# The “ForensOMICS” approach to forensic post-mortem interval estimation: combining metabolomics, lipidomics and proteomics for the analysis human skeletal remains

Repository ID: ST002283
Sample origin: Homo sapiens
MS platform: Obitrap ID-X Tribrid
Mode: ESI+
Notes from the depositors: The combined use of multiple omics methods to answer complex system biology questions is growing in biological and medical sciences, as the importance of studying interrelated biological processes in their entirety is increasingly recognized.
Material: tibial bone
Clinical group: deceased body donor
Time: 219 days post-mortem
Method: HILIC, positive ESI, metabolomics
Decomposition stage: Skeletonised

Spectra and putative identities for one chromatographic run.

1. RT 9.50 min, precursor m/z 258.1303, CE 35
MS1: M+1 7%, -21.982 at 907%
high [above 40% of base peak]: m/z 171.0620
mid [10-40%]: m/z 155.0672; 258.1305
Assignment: Composition C10H21NNaO5+; not identified further. Confidence 0.96.
Assigned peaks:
  258.1305: C10H21NNaO5+ precursor
  171.0620: C6H12NaO4+ loss of C4H9NO
  155.0672: C6H12NaO3+

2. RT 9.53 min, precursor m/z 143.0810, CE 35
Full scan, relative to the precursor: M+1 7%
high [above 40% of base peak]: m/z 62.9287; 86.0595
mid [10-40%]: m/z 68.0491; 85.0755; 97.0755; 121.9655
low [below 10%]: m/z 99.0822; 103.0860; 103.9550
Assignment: Composition C6H11N2O2+; not identified further. Confidence 1.00.
Assigned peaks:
  97.0755: C5H9N2+ loss of CH2O2
  86.0595: C4H8NO+ loss of C2H3NO
  85.0755: C4H9N2+ loss of C2H2O2
  68.0491: C4H6N+ loss of C2H5NO2

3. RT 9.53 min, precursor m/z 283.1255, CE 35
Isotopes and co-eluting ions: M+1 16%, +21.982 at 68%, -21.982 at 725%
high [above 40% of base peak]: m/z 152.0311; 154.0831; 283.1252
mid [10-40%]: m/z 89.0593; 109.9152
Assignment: Ion C11H20N2NaO5+, likely [M+Na]+ of C11H20N2O5; structure open. Confidence 0.97.
Candidates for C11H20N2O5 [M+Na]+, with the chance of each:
  0.13 gamma-Glutamylleucine, CC(C)CC(NC(=O)CCC(N)C(=O)O)C(=O)O
  0.87 other
Assigned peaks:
  283.1252: C11H20N2NaO5+ precursor
  154.0831: C6H13NNaO2+
  152.0311: C5H7NNaO3+
  89.0593: C4H9O2+

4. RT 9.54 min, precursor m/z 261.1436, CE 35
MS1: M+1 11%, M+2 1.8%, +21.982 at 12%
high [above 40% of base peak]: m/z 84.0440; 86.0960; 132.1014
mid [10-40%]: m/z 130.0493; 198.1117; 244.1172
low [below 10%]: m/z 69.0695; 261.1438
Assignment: Level 2: gamma-Glutamylleucine | C11H20N2O5 | [M+H]+ | CC(C)CC(N=C(O)CCC(N)C(=O)O)C(=O)O Regioisomers cannot be ruled out by MS2.
Assigned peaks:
  261.1438: C11H21N2O5+ precursor
  244.1172: C11H18NO5+ loss of NH3
  198.1117: C10H16NO3+ loss of CH5NO2
  132.1014: C6H14NO2+
  130.0493: C5H8NO3+
  86.0960: C5H12N+
  84.0440: C4H6NO+

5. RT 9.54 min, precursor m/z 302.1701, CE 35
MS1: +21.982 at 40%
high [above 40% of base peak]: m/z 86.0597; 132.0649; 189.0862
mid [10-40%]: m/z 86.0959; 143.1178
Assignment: Ion C13H24N3O5+, likely [M+H]+ of C13H23N3O5; structure open. Confidence 0.98.
Candidates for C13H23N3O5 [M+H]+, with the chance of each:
  0.07 CCC(C)C(N)C(=O)NCC(=O)N1CC(O)CC1C(=O)O (in silico)
  0.07 CC(C)CC(N)C(=O)NCC(=O)N1CC(O)CC1C(=O)O (in silico)
  0.86 other
Assigned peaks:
  189.0862: C7H13N2O4+
  143.1178: C7H15N2O+
  132.0649: C5H10NO3+
  86.0959: C5H12N+
  86.0597: C4H8NO+

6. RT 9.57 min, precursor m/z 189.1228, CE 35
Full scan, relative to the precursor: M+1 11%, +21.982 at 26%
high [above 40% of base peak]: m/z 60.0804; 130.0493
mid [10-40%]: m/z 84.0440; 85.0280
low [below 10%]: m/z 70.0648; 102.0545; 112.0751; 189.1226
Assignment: Composition C8H17N2O3+; not identified further. Confidence 1.00.
Candidates, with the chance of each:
  0.30 DIBOA tetrahexose, C[N+](C)(C)C(CCC(N)=O)C(=O)[O-] as [M]+
  0.04 C[N+](C)(C)CC(CC(N)=O)C(=O)O as [M]+ (in silico)
  0.66 other
Assigned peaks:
  189.1226: C8H17N2O3+ precursor
  130.0493: C5H8NO3+ loss of C3H9N
  112.0751: C6H10NO+ loss of C2H7NO2
  102.0545: C4H8NO2+ loss of C4H9NO
  85.0280: C4H5O2+
  84.0440: C4H6NO+
  70.0648: C4H8N+
  60.0804: C3H10N+

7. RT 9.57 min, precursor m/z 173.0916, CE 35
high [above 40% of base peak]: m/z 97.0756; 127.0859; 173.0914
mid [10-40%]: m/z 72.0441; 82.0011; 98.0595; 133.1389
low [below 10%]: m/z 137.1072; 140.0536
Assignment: Ion C7H13N2O3+, likely [M+H]+ of C7H12N2O3; structure open. Confidence 0.76.
Assigned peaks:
  173.0914: C7H13N2O3+ precursor
  127.0859: C6H11N2O+ loss of CH2O2
  98.0595: C5H8NO+ loss of C2H5NO2
  97.0756: C5H9N2+ loss of C2H4O3
  72.0441: C3H6NO+

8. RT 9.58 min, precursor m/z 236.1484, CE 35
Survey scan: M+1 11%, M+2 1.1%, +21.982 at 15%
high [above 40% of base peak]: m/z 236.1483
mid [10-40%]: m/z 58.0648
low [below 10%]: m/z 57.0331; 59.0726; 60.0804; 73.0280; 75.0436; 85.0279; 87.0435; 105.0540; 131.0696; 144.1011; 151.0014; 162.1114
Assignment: Composition C10H22NO5+; not identified further. Confidence 0.99.
Assigned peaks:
  236.1483: C10H22NO5+ precursor
  162.1114: C7H16NO3+ loss of C3H6O2
  144.1011: C7H14NO2+ loss of C3H8O3
  131.0696: C6H11O3+
  105.0540: C4H9O3+
  87.0435: C4H7O2+
  85.0279: C4H5O2+
  75.0436: C3H7O2+
  73.0280: C3H5O2+
  60.0804: C3H10N+
  58.0648: C3H8N+
  57.0331: C3H5O+
